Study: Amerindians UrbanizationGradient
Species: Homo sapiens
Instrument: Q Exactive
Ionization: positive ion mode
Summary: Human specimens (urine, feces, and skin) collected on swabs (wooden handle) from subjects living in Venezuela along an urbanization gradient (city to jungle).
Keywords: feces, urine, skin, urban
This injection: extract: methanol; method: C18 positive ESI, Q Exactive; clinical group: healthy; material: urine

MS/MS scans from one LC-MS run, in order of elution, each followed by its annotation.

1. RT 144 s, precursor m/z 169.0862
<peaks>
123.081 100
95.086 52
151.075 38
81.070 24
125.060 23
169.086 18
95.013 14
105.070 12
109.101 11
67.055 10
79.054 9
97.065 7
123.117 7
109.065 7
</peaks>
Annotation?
Level 3: related to the [M+H]+ ion of Terrein, CCCC1CC(=O)C(=O)C1=O, with +CH2 (+14.0157 Da). 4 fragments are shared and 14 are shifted. So [M+H]+ of C9H12O3. The scaffold is a hypothesis.
Peaks: 67.055 = C5H7+ (loss of C4H6O3); 79.054 = C6H7+ (loss of C3H6O3); 81.070 = C6H9+ (loss of C3H4O3); 95.086 = C7H11+ (loss of C2H2O3); 97.065 = C6H9O+ (loss of C3H4O2); 105.070 = C8H9+ (loss of CH2O2 + H2O); 109.065 = C7H9O+ (loss of C2H4O2); 123.081 = C8H11O+ (loss of CH2O2); 125.060 = C7H9O2+ (loss of C2H4O); 151.075 = C9H11O2+ (loss of H2O); 169.086 = C9H13O3+ (precursor)

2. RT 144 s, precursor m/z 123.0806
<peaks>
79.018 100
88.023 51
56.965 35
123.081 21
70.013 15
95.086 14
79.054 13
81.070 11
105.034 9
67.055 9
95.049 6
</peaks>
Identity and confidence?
C8H11O+; most likely C8H10O as [M+H]+. No structure assigned. (p = 0.97).
Peaks: 67.055 = C5H7+ (loss of C3H4O); 79.018 = C5H3O+ (loss of C3H8); 79.054 = C6H7+ (loss of C2H4O); 81.070 = C6H9+ (loss of C2H2O); 95.049 = C6H7O+ (loss of C2H4); 95.086 = C7H11+ (loss of CO); 123.081 = C8H11O+ (precursor)

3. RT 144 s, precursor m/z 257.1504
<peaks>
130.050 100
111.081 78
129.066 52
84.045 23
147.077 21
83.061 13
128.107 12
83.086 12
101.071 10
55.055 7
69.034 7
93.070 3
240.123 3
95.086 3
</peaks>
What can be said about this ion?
C12H21N2O4+; most likely C12H20N2O4 as [M+H]+. No structure assigned. (p = 0.74).
Peaks: 55.055 = C4H7+; 69.034 = C4H5O+ (loss of C8H16N2O3); 83.061 = C4H7N2+ (loss of C8H14O4); 83.086 = C6H11+ (loss of C6H10N2O4); 84.045 = C4H6NO+ (loss of C8H15NO3); 101.071 = C4H9N2O+ (loss of C8H12O3); 111.081 = C7H11O+ (loss of C5H10N2O3); 128.107 = C7H14NO+ (loss of C5H7NO3); 129.066 = C5H9N2O2+ (loss of C7H12O2); 130.050 = C5H8NO3+ (loss of C7H13NO); 147.077 = C5H11N2O3+ (loss of C7H10O)
Possible structures for C12H20N2O4 [M+H]+ (probability): N(2)-[(2E)-3-methylhex-2-enoyl]-glutamine, CCCC(C)=CC(=O)NC(CCC(N)=O)C(=O)O 0.17; 5-amino-2-(hept-2-enoylamino)-5-oxopentanoic acid, CCCCC=CC(=O)NC(CCC(N)=O)C(=O)O (in silico) 0.06; other 0.77

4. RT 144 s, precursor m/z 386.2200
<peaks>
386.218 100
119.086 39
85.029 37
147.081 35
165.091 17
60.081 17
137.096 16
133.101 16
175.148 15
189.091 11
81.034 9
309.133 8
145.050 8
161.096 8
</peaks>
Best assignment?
C19H32NO7+; most likely C19H31NO7 as [M+H]+. No structure assigned. (p = 0.91).
Peaks: 60.081 = C3H10N+; 81.034 = C5H5O+; 85.029 = C4H5O2+; 119.086 = C9H11+; 133.101 = C10H13+; 137.096 = C9H13O+; 145.050 = C6H9O4+; 147.081 = C10H11O+; 161.096 = C11H13O+; 165.091 = C10H13O2+; 175.148 = C13H19+; 189.091 = C12H13O2+ (loss of C7H19NO5); 309.133 = C16H21O6+ (loss of C3H11NO); 386.218 = C19H32NO7+ (precursor)

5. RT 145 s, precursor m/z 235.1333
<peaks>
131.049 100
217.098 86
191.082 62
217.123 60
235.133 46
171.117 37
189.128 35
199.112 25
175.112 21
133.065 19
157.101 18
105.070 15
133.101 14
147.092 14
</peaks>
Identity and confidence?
The ion is C14H19O3+. (p = 1.00).
Peaks: 105.070 = C8H9+ (loss of C6H10O3); 131.049 = C9H7O+ (loss of C5H12O2); 133.065 = C9H9O+ (loss of C5H10O2); 133.101 = C10H13+ (loss of C4H6O3); 157.101 = C12H13+ (loss of C2H6O3); 171.117 = C13H15+ (loss of CH2O2 + H2O); 175.112 = C12H15O+ (loss of C2H4O2); 189.128 = C13H17O+ (loss of CH2O2); 199.112 = C14H15O+ (loss of 2 H2O); 217.123 = C14H17O2+ (loss of H2O); 235.133 = C14H19O3+ (precursor)

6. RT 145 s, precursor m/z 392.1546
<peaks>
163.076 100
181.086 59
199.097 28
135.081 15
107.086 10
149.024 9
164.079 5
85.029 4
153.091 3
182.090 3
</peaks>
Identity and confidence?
C16H26NO10+; most likely C16H22O10 as [M+NH4]+. No structure assigned. (p = 0.99).
Peaks: 107.086 = C8H11+; 135.081 = C9H11O+; 149.024 = C8H5O3+; 163.076 = C10H11O2+; 181.086 = C10H13O3+; 199.097 = C10H15O4+ (loss of C6H11NO6)
Possible structures for C16H22O10 [M+NH4]+ (probability): CC(=CC1C(C(=O)OC2OC(C(=O)O)C(O)C(O)C2O)C1(C)C)C(=O)O 0.13; other 0.87

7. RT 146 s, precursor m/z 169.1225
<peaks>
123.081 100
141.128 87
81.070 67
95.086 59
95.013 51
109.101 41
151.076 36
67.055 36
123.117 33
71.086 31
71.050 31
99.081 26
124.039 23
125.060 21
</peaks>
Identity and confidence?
The ion is C10H17O2+. (p = 1.00).
Peaks: 67.055 = C5H7+ (loss of C5H10O2); 71.050 = C4H7O+ (loss of C6H10O); 71.086 = C5H11+ (loss of C5H6O2); 81.070 = C6H9+ (loss of C4H8O2); 95.086 = C7H11+ (loss of C3H6O2); 99.081 = C6H11O+ (loss of C4H6O); 109.101 = C8H13+ (loss of C2H4O2); 123.081 = C8H11O+ (loss of C2H6O); 123.117 = C9H15+ (loss of CH2O2); 125.060 = C7H9O2+ (loss of C3H8); 141.128 = C9H17O+ (loss of CO)

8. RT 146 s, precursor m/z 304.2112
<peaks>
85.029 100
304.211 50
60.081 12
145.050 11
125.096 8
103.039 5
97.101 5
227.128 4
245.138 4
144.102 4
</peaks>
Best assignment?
CAR 8:0;O, C15H29NO5, [M+H]+; acylcarnitine by its class-specific fragments.
Peaks: 60.081 = C3H10N+; 85.029 = C4H5O2+; 97.101 = C7H13+; 103.039 = C4H7O3+; 125.096 = C8H13O+ (loss of C7H17NO4); 145.050 = C6H9O4+ (loss of C9H21NO); 227.128 = C12H19O4+ (loss of C3H11NO); 304.211 = C15H30NO5+ (precursor)

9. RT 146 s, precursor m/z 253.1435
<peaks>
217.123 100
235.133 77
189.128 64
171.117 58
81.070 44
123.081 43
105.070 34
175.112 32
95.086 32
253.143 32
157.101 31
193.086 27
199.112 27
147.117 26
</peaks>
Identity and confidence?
Level 4: C14H21O4+.
Peaks: 81.070 = C6H9+ (loss of C8H12O4); 95.086 = C7H11+ (loss of C7H10O4); 105.070 = C8H9+ (loss of C6H12O4); 123.081 = C8H11O+ (loss of C6H10O3); 147.117 = C11H15+ (loss of C3H6O4); 157.101 = C12H13+ (loss of C2H8O4); 171.117 = C13H15+ (loss of CH6O4); 175.112 = C12H15O+ (loss of C2H6O3); 189.128 = C13H17O+ (loss of CH2O2 + H2O); 193.086 = C11H13O3+ (loss of C3H8O); 199.112 = C14H15O+ (loss of 3 H2O); 217.123 = C14H17O2+ (loss of 2 H2O); 235.133 = C14H19O3+ (loss of H2O); 253.143 = C14H21O4+ (precursor)

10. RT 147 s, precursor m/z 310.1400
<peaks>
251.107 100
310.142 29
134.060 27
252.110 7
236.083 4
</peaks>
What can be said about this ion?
No confident match or formula.

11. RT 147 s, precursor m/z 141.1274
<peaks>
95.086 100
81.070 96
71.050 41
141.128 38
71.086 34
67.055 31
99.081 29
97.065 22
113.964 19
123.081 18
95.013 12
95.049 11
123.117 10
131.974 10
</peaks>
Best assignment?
The ion is C9H17O+. (p = 1.00).
Peaks: 67.055 = C5H7+ (loss of C4H10O); 71.050 = C4H7O+ (loss of C5H10); 71.086 = C5H11+ (loss of C4H6O); 81.070 = C6H9+ (loss of C3H8O); 95.086 = C7H11+ (loss of C2H6O); 97.065 = C6H9O+ (loss of C3H8); 99.081 = C6H11O+ (loss of C3H6); 123.117 = C9H15+ (loss of H2O); 141.128 = C9H17O+ (precursor)

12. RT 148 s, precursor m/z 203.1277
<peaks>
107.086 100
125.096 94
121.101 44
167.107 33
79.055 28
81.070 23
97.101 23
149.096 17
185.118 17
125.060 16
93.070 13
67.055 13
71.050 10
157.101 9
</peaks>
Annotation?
C10H19O4+; most likely C10H18O4 as [M+H]+. No structure assigned. (p = 0.95).
Peaks: 67.055 = C5H7+ (loss of C5H12O4); 71.050 = C4H7O+ (loss of C6H12O3); 79.055 = C6H7+ (loss of C4H12O4); 81.070 = C6H9+ (loss of C4H10O4); 93.070 = C7H9+ (loss of C3H10O4); 97.101 = C7H13+ (loss of C3H6O4); 107.086 = C8H11+ (loss of C2H8O4); 121.101 = C9H13+ (loss of CH6O4); 125.060 = C7H9O2+ (loss of C3H10O2); 125.096 = C8H13O+ (loss of C2H6O3); 149.096 = C10H13O+ (loss of 3 H2O); 167.107 = C10H15O2+ (loss of 2 H2O); 185.118 = C10H17O3+ (loss of H2O)

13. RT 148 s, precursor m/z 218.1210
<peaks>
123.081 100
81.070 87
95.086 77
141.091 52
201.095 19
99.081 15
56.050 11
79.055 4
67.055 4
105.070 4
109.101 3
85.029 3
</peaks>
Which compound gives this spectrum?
Tentative composition C10H20NO2S+. (p = 0.68).
Peaks: 56.050 = C3H6N+ (loss of C7H14O2S); 67.055 = C5H7+ (loss of C5H13NO2S); 79.055 = C6H7+ (loss of C4H13NO2S); 81.070 = C6H9+ (loss of C4H11NO2S); 95.086 = C7H11+ (loss of C3H9NO2S); 99.081 = C6H11O+ (loss of C4H9NOS); 105.070 = C8H9+ (loss of C2H11NO2S); 123.081 = C8H11O+ (loss of C2H9NOS); 141.091 = C8H13O2+ (loss of C2H7NS); 201.095 = C10H17O2S+ (loss of NH3)

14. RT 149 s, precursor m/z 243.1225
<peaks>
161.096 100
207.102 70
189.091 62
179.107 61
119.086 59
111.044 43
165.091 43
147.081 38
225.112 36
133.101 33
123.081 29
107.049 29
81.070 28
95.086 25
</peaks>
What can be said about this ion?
The ion is C12H19O5+. (p = 1.00).
Peaks: 81.070 = C6H9+ (loss of C6H10O5); 95.086 = C7H11+ (loss of C5H8O5); 107.049 = C7H7O+ (loss of C5H12O4); 111.044 = C6H7O2+ (loss of C6H12O3); 119.086 = C9H11+ (loss of C3H8O5); 123.081 = C8H11O+ (loss of C4H8O4); 133.101 = C10H13+ (loss of C2H6O5); 147.081 = C10H11O+ (loss of C2H8O4); 161.096 = C11H13O+ (loss of CH6O4); 165.091 = C10H13O2+ (loss of C2H6O3); 179.107 = C11H15O2+ (loss of CH2O2 + H2O); 189.091 = C12H13O2+ (loss of 3 H2O); 207.102 = C12H15O3+ (loss of 2 H2O); 225.112 = C12H17O4+ (loss of H2O)

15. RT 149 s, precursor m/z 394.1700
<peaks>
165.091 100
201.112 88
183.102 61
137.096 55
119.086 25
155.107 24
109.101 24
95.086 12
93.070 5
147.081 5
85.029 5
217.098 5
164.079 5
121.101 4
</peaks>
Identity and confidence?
C16H28NO10+; most likely C16H24O10 as [M+NH4]+. No structure assigned. (p = 0.98).
Peaks: 85.029 = C4H5O2+; 93.070 = C7H9+; 95.086 = C7H11+; 109.101 = C8H13+; 119.086 = C9H11+; 121.101 = C9H13+; 137.096 = C9H13O+; 147.081 = C10H11O+; 155.107 = C9H15O2+; 165.091 = C10H13O2+; 183.102 = C10H15O3+; 201.112 = C10H17O4+ (loss of C6H11NO6)

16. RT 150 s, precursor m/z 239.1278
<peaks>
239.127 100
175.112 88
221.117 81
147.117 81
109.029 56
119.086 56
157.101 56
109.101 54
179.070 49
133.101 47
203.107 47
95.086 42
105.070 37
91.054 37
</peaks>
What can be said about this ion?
The ion is best explained as C13H19O4+.
Peaks: 91.054 = C7H7+ (loss of C6H12O4); 95.086 = C7H11+ (loss of C6H8O4); 105.070 = C8H9+ (loss of C5H10O4); 109.029 = C6H5O2+ (loss of C7H14O2); 109.101 = C8H13+ (loss of C5H6O4); 119.086 = C9H11+ (loss of C4H8O4); 133.101 = C10H13+ (loss of C3H6O4); 147.117 = C11H15+ (loss of C2H4O4); 157.101 = C12H13+ (loss of CH6O4); 175.112 = C12H15O+ (loss of CH2O2 + H2O); 179.070 = C10H11O3+ (loss of C3H8O); 203.107 = C13H15O2+ (loss of 2 H2O); 221.117 = C13H17O3+ (loss of H2O); 239.127 = C13H19O4+ (precursor)

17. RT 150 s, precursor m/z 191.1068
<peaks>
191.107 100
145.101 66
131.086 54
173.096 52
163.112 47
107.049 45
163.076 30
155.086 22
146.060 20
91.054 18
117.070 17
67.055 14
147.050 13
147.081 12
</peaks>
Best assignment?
The ion is C12H15O2+. (p = 1.00).
Peaks: 67.055 = C5H7+ (loss of C7H8O2); 91.054 = C7H7+ (loss of C5H8O2); 107.049 = C7H7O+ (loss of C5H8O); 117.070 = C9H9+ (loss of C3H6O2); 131.086 = C10H11+ (loss of C2H4O2); 145.101 = C11H13+ (loss of CH2O2); 147.081 = C10H11O+ (loss of C2H4O); 155.086 = C12H11+ (loss of 2 H2O); 163.076 = C10H11O2+ (loss of C2H4); 163.112 = C11H15O+ (loss of CO); 173.096 = C12H13O+ (loss of H2O); 191.107 = C12H15O2+ (precursor)

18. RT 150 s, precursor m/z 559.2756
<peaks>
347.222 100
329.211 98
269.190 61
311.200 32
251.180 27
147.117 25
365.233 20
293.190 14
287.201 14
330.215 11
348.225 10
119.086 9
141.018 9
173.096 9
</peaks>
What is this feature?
C27H43O12+; most likely C27H42O12 as [M+H]+. No structure assigned. (p = 0.95).
Peaks: 119.086 = C9H11+; 141.018 = C6H5O4+; 147.117 = C11H15+; 173.096 = C12H13O+; 251.180 = C19H23+; 269.190 = C19H25O+; 287.201 = C19H27O2+; 293.190 = C21H25O+; 329.211 = C21H29O3+; 347.222 = C21H31O4+; 365.233 = C21H33O5+ (loss of C6H10O7)

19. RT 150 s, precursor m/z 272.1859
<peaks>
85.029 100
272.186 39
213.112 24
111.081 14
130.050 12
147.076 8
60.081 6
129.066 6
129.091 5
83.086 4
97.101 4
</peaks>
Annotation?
[M+H]+ of CAR 7:1, C14H25NO4 (rule-based lipid annotation).
Peaks: 60.081 = C3H10N+; 85.029 = C4H5O2+ (loss of C10H21NO2); 111.081 = C7H11O+ (loss of C7H15NO3); 129.091 = C7H13O2+ (loss of C7H13NO2); 130.050 = C5H8NO3+ (loss of C9H18O); 213.112 = C11H17O4+ (loss of C3H9N); 272.186 = C14H26NO4+ (precursor)

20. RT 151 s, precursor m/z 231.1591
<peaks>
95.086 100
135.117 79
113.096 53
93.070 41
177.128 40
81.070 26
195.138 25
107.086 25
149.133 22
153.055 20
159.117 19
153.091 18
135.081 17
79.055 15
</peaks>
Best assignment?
C12H23O4+; most likely C12H22O4 as [M+H]+. No structure assigned. (p = 0.97).
Peaks: 79.055 = C6H7+ (loss of C6H16O4); 81.070 = C6H9+ (loss of C6H14O4); 93.070 = C7H9+ (loss of C5H14O4); 95.086 = C7H11+ (loss of C5H12O4); 107.086 = C8H11+ (loss of C4H12O4); 113.096 = C7H13O+ (loss of C5H10O3); 135.081 = C9H11O+ (loss of C3H12O3); 135.117 = C10H15+ (loss of C2H8O4); 149.133 = C11H17+ (loss of CH6O4); 153.091 = C9H13O2+ (loss of C3H10O2); 159.117 = C12H15+ (loss of H8O4); 177.128 = C12H17O+ (loss of 3 H2O); 195.138 = C12H19O2+ (loss of 2 H2O)

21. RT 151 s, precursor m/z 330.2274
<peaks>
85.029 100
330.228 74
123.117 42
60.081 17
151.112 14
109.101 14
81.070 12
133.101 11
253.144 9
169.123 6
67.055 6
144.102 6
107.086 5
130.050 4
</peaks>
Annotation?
Fragments are those of a acylcarnitine. Mass fits CAR 10:1;O, C17H31NO5, as [M+H]+.
Peaks: 60.081 = C3H10N+; 67.055 = C5H7+; 81.070 = C6H9+; 85.029 = C4H5O2+; 107.086 = C8H11+; 109.101 = C8H13+; 123.117 = C9H15+; 133.101 = C10H13+ (loss of C7H19NO5); 144.102 = C7H14NO2+ (loss of C10H18O3); 151.112 = C10H15O+ (loss of C7H17NO4); 169.123 = C10H17O2+ (loss of C7H15NO3); 253.144 = C14H21O4+ (loss of C3H11NO); 330.228 = C17H32NO5+ (precursor)

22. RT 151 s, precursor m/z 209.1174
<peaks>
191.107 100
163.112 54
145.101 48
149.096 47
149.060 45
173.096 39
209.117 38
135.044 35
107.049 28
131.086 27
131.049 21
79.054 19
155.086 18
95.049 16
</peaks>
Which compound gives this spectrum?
The ion is C12H17O3+. (p = 1.00).
Peaks: 79.054 = C6H7+ (loss of C6H10O3); 95.049 = C6H7O+ (loss of C6H10O2); 107.049 = C7H7O+ (loss of C5H10O2); 131.049 = C9H7O+ (loss of C3H10O2); 131.086 = C10H11+ (loss of C2H6O3); 135.044 = C8H7O2+ (loss of C4H10O); 145.101 = C11H13+ (loss of CH2O2 + H2O); 149.060 = C9H9O2+ (loss of C3H8O); 149.096 = C10H13O+ (loss of C2H4O2); 155.086 = C12H11+ (loss of 3 H2O); 163.112 = C11H15O+ (loss of CH2O2); 173.096 = C12H13O+ (loss of 2 H2O); 191.107 = C12H15O2+ (loss of H2O); 209.117 = C12H17O3+ (precursor)

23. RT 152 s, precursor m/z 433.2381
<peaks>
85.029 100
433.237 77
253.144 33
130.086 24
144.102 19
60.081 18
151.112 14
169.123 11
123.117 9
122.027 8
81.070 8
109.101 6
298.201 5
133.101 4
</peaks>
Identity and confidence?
C20H37N2O6S+; most likely C20H36N2O6S as [M+H]+. No structure assigned. (p = 0.93).
Peaks: 60.081 = C3H10N+; 81.070 = C6H9+; 85.029 = C4H5O2+; 109.101 = C8H13+; 122.027 = C3H8NO2S+; 123.117 = C9H15+; 130.086 = C6H12NO2+; 133.101 = C10H13+; 144.102 = C7H14NO2+; 151.112 = C10H15O+; 169.123 = C10H17O2+; 253.144 = C14H21O4+ (loss of C6H16N2O2S); 298.201 = C16H28NO4+ (loss of C4H9NO2S); 433.237 = C20H37N2O6S+ (precursor)
Possible structures for C20H36N2O6S [M+H]+ (probability): CCCCCC=CC(CC(=O)OC(CC(=O)[O-])C[N+](C)(C)C)SCC(N)C(=O)O (in silico) 0.14; CCCCCC=CC(CC(=O)OC(CCC(=O)[O-])[N+](C)(C)C)SCC(N)C(=O)O (in silico) 0.03; other 0.83

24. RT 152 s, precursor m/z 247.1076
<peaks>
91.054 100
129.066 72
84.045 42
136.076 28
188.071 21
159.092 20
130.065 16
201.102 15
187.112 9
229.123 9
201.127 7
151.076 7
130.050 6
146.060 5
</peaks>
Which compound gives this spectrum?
C13H15N2O3+; most likely C13H14N2O3 as [M+H]+. No structure assigned. Likely class: Carboxylic acids and derivatives. (p = 0.84).
Peaks: 84.045 = C4H6NO+ (loss of C9H9NO2); 91.054 = C7H7+ (loss of C6H8N2O3); 129.066 = C5H9N2O2+ (loss of C8H6O); 130.050 = C5H8NO3+ (loss of C8H7N); 130.065 = C9H8N+ (loss of C4H7NO3); 136.076 = C8H10NO+ (loss of C5H5NO2); 146.060 = C9H8NO+ (loss of C4H7NO2); 151.076 = C9H11O2+ (loss of C4H4N2O); 159.092 = C10H11N2+ (loss of C3H4O3); 188.071 = C11H10NO2+ (loss of C2H5NO); 201.102 = C12H13N2O+ (loss of CH2O2)
Possible structures (probability): Antineoplaston A10, O=C1CCC(NC(=O)Cc2ccccc2)C(=O)N1 as [M+H]+ 0.26; Phenylacetylglutamine, NC(=O)CCC(NC(=O)Cc1ccccc1)C(=O)O as [M+H-H2O]+ 0.26; other 0.48

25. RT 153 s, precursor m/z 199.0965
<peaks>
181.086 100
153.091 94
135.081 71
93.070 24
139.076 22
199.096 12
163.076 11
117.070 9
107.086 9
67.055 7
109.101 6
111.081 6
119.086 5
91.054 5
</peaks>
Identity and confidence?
C10H15O4+; most likely C10H14O4 as [M+H]+. No structure assigned. (p = 0.98).
Peaks: 67.055 = C5H7+ (loss of C5H8O4); 91.054 = C7H7+ (loss of C3H8O4); 93.070 = C7H9+ (loss of C3H6O4); 107.086 = C8H11+ (loss of C2H4O4); 109.101 = C8H13+ (loss of C2H2O4); 111.081 = C7H11O+ (loss of C3H4O3); 117.070 = C9H9+ (loss of CH6O4); 119.086 = C9H11+ (loss of CH4O4); 135.081 = C9H11O+ (loss of CH2O2 + H2O); 139.076 = C8H11O2+ (loss of C2H4O2); 153.091 = C9H13O2+ (loss of CH2O2); 163.076 = C10H11O2+ (loss of 2 H2O); 181.086 = C10H13O3+ (loss of H2O); 199.096 = C10H15O4+ (precursor)

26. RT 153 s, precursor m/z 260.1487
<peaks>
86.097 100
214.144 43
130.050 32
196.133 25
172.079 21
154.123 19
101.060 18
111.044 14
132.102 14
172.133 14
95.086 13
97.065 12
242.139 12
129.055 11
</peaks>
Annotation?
C12H22NO5+; most likely C12H21NO5 as [M+H]+. No structure assigned. Likely class: Carboxylic acids and derivatives. (p = 0.97).
Peaks: 86.097 = C5H12N+ (loss of C7H10O5); 95.086 = C7H11+ (loss of C5H11NO5); 97.065 = C6H9O+ (loss of C6H13NO4); 101.060 = C5H9O2+ (loss of C7H13NO3); 111.044 = C6H7O2+ (loss of C6H15NO3); 129.055 = C6H9O3+ (loss of C6H13NO2); 130.050 = C5H8NO3+ (loss of C7H14O2); 132.102 = C6H14NO2+ (loss of C6H8O3); 154.123 = C9H16NO+ (loss of C3H6O4); 172.133 = C9H18NO2+ (loss of C3H4O3); 196.133 = C11H18NO2+ (loss of CH2O2 + H2O); 214.144 = C11H20NO3+ (loss of CH2O2); 242.139 = C12H20NO4+ (loss of H2O)
Possible structures for C12H21NO5 [M+H]+ (probability): 6-[(1-carboxy-3-methylbutyl)amino]-6-oxohexanoic acid, CC(C)CC(NC(=O)CCCCC(=O)O)C(=O)O (in silico) 0.05; CCC(C)C(NC(=O)CCCCC(=O)O)C(=O)O (in silico) 0.05; other 0.90

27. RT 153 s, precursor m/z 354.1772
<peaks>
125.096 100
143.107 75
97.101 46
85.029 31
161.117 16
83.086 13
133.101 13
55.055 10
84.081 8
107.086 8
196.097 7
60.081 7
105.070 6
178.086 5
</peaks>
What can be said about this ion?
C14H28NO9+; most likely C14H24O9 as [M+NH4]+. No structure assigned. (p = 0.98).
Peaks: 55.055 = C4H7+; 83.086 = C6H11+; 85.029 = C4H5O2+; 97.101 = C7H13+; 105.070 = C8H9+; 107.086 = C8H11+; 125.096 = C8H13O+; 133.101 = C10H13+; 143.107 = C8H15O2+; 161.117 = C8H17O3+ (loss of C6H11NO6); 178.086 = C10H12NO2+ (loss of C4H16O7)

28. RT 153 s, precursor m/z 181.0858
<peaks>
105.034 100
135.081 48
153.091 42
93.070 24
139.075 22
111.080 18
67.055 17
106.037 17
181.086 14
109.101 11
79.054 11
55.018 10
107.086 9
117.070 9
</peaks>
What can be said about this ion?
The ion is C10H13O3+. (p = 1.00).
Peaks: 55.018 = C3H3O+ (loss of C7H10O2); 67.055 = C5H7+ (loss of C5H6O3); 79.054 = C6H7+ (loss of C4H6O3); 93.070 = C7H9+ (loss of C3H4O3); 105.034 = C7H5O+ (loss of C3H8O2); 107.086 = C8H11+ (loss of C2H2O3); 109.101 = C8H13+ (loss of C2O3); 111.080 = C7H11O+ (loss of C3H2O2); 117.070 = C9H9+ (loss of CH2O2 + H2O); 135.081 = C9H11O+ (loss of CH2O2); 139.075 = C8H11O2+ (loss of C2H2O); 153.091 = C9H13O2+ (loss of CO); 181.086 = C10H13O3+ (precursor)

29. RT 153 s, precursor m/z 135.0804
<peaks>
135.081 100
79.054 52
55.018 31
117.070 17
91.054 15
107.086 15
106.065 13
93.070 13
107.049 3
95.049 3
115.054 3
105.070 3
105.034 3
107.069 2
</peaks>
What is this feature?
The ion is C9H11O+. (p = 0.99) Co-elutes with 25, which gives this ion as a fragment: possibly formed in the source.
Peaks: 55.018 = C3H3O+ (loss of C6H8); 79.054 = C6H7+ (loss of C3H4O); 91.054 = C7H7+ (loss of C2H4O); 93.070 = C7H9+ (loss of C2H2O); 95.049 = C6H7O+ (loss of C3H4); 105.034 = C7H5O+ (loss of C2H6); 105.070 = C8H9+ (loss of CH2O); 107.049 = C7H7O+ (loss of C2H4); 107.086 = C8H11+ (loss of CO); 117.070 = C9H9+ (loss of H2O); 135.081 = C9H11O+ (precursor)

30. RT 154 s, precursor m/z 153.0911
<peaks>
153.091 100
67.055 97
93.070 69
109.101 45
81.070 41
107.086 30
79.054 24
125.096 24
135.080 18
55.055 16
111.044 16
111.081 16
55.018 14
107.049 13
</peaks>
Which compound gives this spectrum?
The ion is C9H13O2+. (p = 1.00).
Peaks: 55.018 = C3H3O+ (loss of C6H10O); 55.055 = C4H7+ (loss of C5H6O2); 67.055 = C5H7+ (loss of C4H6O2); 79.054 = C6H7+ (loss of C3H6O2); 81.070 = C6H9+ (loss of C3H4O2); 93.070 = C7H9+ (loss of C2H4O2); 107.049 = C7H7O+ (loss of C2H6O); 107.086 = C8H11+ (loss of CH2O2); 109.101 = C8H13+ (loss of CO2); 111.044 = C6H7O2+ (loss of C3H6); 111.081 = C7H11O+ (loss of C2H2O); 125.096 = C8H13O+ (loss of CO); 135.080 = C9H11O+ (loss of H2O); 153.091 = C9H13O2+ (precursor)
